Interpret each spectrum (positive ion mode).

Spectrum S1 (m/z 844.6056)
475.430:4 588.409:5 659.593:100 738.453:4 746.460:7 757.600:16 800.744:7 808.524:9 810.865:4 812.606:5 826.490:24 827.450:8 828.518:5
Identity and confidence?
Fragments are those of a phosphatidylserine. Mass fits PS 40:2, C46H86NO10P, as [M+H]+. Retention time: 367 s.

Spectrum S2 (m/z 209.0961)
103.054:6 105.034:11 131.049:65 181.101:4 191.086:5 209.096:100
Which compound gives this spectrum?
Likely formula C15H12O ([M+H]+, ion C15H13O+). Class: Linear 1,3-diarylpropanoids. (p = 1.00). Retention time: 584 s.
Possible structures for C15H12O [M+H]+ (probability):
Chalcone, O=C(C=Cc1ccccc1)c1ccccc1 (0.49)
something else (0.51)
Annotated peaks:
103.054 C8H7+
105.034 C7H5O+
131.049 C9H7O+ (loss of C6H6)
181.101 C14H13+ (loss of CO)
191.086 C15H11+ (loss of H2O)
209.096 precursor

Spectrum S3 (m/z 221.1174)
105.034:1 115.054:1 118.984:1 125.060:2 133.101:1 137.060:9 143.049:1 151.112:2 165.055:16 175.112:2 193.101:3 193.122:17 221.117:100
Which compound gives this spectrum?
Composition C13H17O3+; not identified further. (p = 1.00). Retention time: 591 s.
Annotated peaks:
105.034 C7H5O+
115.054 C9H7+
125.060 C7H9O2+ (loss of C6H8O)
133.101 C10H13+ (loss of C3H4O3)
137.060 C8H9O2+ (loss of C5H8O)
143.049 C10H7O+ (loss of C3H10O2)
151.112 C10H15O+ (loss of C3H2O2)
165.055 C9H9O3+ (loss of C4H8)
175.112 C12H15O+ (loss of CH2O2)
193.122 C12H17O2+ (loss of CO)
221.117 precursor

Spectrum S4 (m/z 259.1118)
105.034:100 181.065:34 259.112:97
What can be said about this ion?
Composition C19H15O+; not identified further. (p = 0.98). Retention time: 767 s.
Annotated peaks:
105.034 C7H5O+
181.065 C13H9O+ (loss of C6H6)
259.112 precursor

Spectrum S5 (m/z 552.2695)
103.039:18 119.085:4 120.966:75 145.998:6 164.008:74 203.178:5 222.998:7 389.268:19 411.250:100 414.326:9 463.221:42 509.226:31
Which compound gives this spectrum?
Likely formula C26H44NO8P ([M+Na]+, ion C26H44NNaO8P+). Class: Glycerophospholipids. (p = 0.98). Retention time: 924 s.
Possible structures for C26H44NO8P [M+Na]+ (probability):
CCCCCC=CCC=CCC=CCC=CCCCC(=O)OC(COC=O)COP(=O)(O)OCCN (in silico) (0.14)
CCCCCC=CCC=CCC=CCC=CCCCC(=O)OCC(COP(=O)(O)OCCN)OC=O (in silico) (0.06)
something else (0.80)
Annotated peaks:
103.039 C4H7O3+
119.085 C9H11+
145.998 C2H6NNaO3P+
164.008 C2H8NNaO4P+
203.178 C15H23+
222.998 C4H9NaO7P+
411.250 C24H36NaO4+
463.221 C23H37NaO6P+ (loss of C3H7NO2)
509.226 C24H39NaO8P+ (loss of C2H5N)

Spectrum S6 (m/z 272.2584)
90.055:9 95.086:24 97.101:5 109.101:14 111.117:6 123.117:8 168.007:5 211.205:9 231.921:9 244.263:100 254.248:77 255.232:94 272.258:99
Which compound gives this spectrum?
Likely formula C16H33NO2 ([M+H]+, ion C16H34NO2+). Class: Organonitrogen compounds. (p = 0.96). Retention time: 956 s.
Possible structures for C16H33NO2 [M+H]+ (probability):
Myristoyl Ethanolamide, CCCCCCCCCCCCCC(=O)NCCO (0.17)
something else (0.83)
Annotated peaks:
90.055 C3H8NO2+
95.086 C7H11+
97.101 C7H13+
109.101 C8H13+
111.117 C8H15+
123.117 C9H15+
211.205 C14H27O+ (loss of C2H7NO)
244.263 C15H34NO+ (loss of CO)
254.248 C16H32NO+ (loss of H2O)
255.232 C16H31O2+ (loss of NH3)
272.258 precursor

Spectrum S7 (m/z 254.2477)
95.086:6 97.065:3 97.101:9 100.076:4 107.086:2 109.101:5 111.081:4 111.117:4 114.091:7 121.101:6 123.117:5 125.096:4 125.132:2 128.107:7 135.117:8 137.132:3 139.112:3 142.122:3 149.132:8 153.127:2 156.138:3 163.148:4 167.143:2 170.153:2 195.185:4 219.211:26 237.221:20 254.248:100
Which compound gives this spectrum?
Likely formula C16H31NO ([M+H]+, ion C16H32NO+). Class: Fatty Acyls. (p = 0.91). Retention time: 1112 s.
Annotated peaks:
95.086 C7H11+
97.065 C6H9O+
97.101 C7H13+
100.076 C5H10NO+
107.086 C8H11+
109.101 C8H13+
111.081 C7H11O+
111.117 C8H15+
114.091 C6H12NO+
121.101 C9H13+
123.117 C9H15+
125.096 C8H13O+
125.132 C9H17+
128.107 C7H14NO+
135.117 C10H15+
137.132 C10H17+
139.112 C9H15O+
142.122 C8H16NO+
153.127 C10H17O+
156.138 C9H18NO+ (loss of C7H14)
167.143 C11H19O+ (loss of C5H13N)
170.153 C10H20NO+ (loss of C6H12)
219.211 C16H27+ (loss of H2O + NH3)
237.221 C16H29O+ (loss of NH3)
254.248 precursor

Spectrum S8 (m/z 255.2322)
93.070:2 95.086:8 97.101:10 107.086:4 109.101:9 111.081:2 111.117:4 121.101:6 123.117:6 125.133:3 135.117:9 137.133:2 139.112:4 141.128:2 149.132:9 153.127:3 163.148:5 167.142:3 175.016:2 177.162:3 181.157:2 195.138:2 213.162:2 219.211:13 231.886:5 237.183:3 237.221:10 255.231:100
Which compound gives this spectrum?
Composition C16H31O2+; not identified further. (p = 1.00). Retention time: 1189 s.
Annotated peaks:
93.070 C7H9+
95.086 C7H11+
97.101 C7H13+
107.086 C8H11+
109.101 C8H13+
111.081 C7H11O+
111.117 C8H15+
121.101 C9H13+
123.117 C9H15+
125.133 C9H17+
135.117 C10H15+
137.133 C10H17+
139.112 C9H15O+
141.128 C9H17O+
153.127 C10H17O+
219.211 C16H27+ (loss of 2 H2O)
237.221 C16H29O+ (loss of H2O)
255.231 precursor

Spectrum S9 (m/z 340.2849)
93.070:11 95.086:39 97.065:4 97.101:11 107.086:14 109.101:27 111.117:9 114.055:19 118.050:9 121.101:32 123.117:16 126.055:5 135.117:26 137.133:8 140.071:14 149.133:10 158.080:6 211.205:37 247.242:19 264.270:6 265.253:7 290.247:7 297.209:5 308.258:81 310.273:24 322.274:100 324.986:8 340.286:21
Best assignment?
Composition C20H38NO3+; not identified further. (p = 0.99). Retention time: 1247 s.
Annotated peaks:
93.070 C7H9+
95.086 C7H11+
97.065 C6H9O+
97.101 C7H13+
107.086 C8H11+
109.101 C8H13+
111.117 C8H15+
114.055 C5H8NO2+
118.050 C4H8NO3+
121.101 C9H13+
123.117 C9H15+
126.055 C6H8NO2+
135.117 C10H15+
137.133 C10H17+
140.071 C7H10NO2+
149.133 C11H17+
211.205 C14H27O+
247.242 C18H31+ (loss of C2H7NO3)
264.270 C18H34N+ (loss of C2H4O3)
265.253 C18H33O+ (loss of C2H5NO2)
290.247 C19H32NO+ (loss of CH6O2)
308.258 C19H34NO2+ (loss of CH4O)
310.273 C19H36NO2+ (loss of CH2O)
322.274 C20H36NO2+ (loss of H2O)
340.286 precursor

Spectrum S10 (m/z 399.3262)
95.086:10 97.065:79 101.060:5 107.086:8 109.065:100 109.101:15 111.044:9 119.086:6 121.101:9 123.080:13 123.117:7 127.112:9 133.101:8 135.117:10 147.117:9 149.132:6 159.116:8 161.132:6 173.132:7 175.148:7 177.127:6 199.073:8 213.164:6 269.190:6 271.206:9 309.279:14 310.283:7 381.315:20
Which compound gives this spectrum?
Likely formula C27H42O2 ([M+H]+, ion C27H43O2+). Class: Steroids and steroid derivatives. (p = 0.86). Retention time: 1349 s.
Annotated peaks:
95.086 C7H11+
97.065 C6H9O+
101.060 C5H9O2+
107.086 C8H11+
109.065 C7H9O+
109.101 C8H13+
111.044 C6H7O2+
119.086 C9H11+
121.101 C9H13+
123.080 C8H11O+
123.117 C9H15+
127.112 C8H15O+
133.101 C10H13+
135.117 C10H15+
147.117 C11H15+
149.132 C11H17+
159.116 C12H15+
161.132 C12H17+
173.132 C13H17+
175.148 C13H19+
177.127 C12H17O+
213.164 C16H21+
269.190 C19H25O+
271.206 C19H27O+
309.279 C20H37O2+ (loss of C7H6)
381.315 C27H41O+ (loss of H2O)

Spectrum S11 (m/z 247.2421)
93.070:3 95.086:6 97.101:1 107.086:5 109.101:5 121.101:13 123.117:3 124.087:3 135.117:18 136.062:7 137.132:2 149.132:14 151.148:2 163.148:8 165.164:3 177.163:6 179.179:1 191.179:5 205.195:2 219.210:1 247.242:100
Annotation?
Composition C18H31+; not identified further. (p = 1.00). Retention time: 1397 s.
Annotated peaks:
93.070 C7H9+
95.086 C7H11+
97.101 C7H13+
107.086 C8H11+
109.101 C8H13+
121.101 C9H13+
123.117 C9H15+
135.117 C10H15+
137.132 C10H17+
149.132 C11H17+ (loss of C7H14)
151.148 C11H19+ (loss of C7H12)
163.148 C12H19+ (loss of C6H12)
165.164 C12H21+ (loss of C6H10)
177.163 C13H21+ (loss of C5H10)
179.179 C13H23+ (loss of C5H8)
191.179 C14H23+ (loss of C4H8)
205.195 C15H25+ (loss of C3H6)
219.210 C16H27+ (loss of C2H4)
247.242 precursor

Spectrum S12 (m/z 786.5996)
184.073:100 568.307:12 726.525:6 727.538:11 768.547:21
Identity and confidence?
Lipid: PC 36:2 (C44H84NO8P, [M+H]+). Only the total of carbons and double bonds is known. Retention time: 1453 s.
Annotated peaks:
184.073 C5H15NO4P+

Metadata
Source: Homo sapiens
Mass spectrometer: LTQ Orbitrap Velos
Run details: time: 12 h; method: lipidomics LC-MS/MS, positive mode, C18 column, LTQ Orbitrap Velos; extract: MPLEx chloroform/methanol, organic phase (lipids); strain: Calu-3; material: cultured lung cells, lipid extract; treatment: pandemic H1N1 influenza virus (Cal04)
Data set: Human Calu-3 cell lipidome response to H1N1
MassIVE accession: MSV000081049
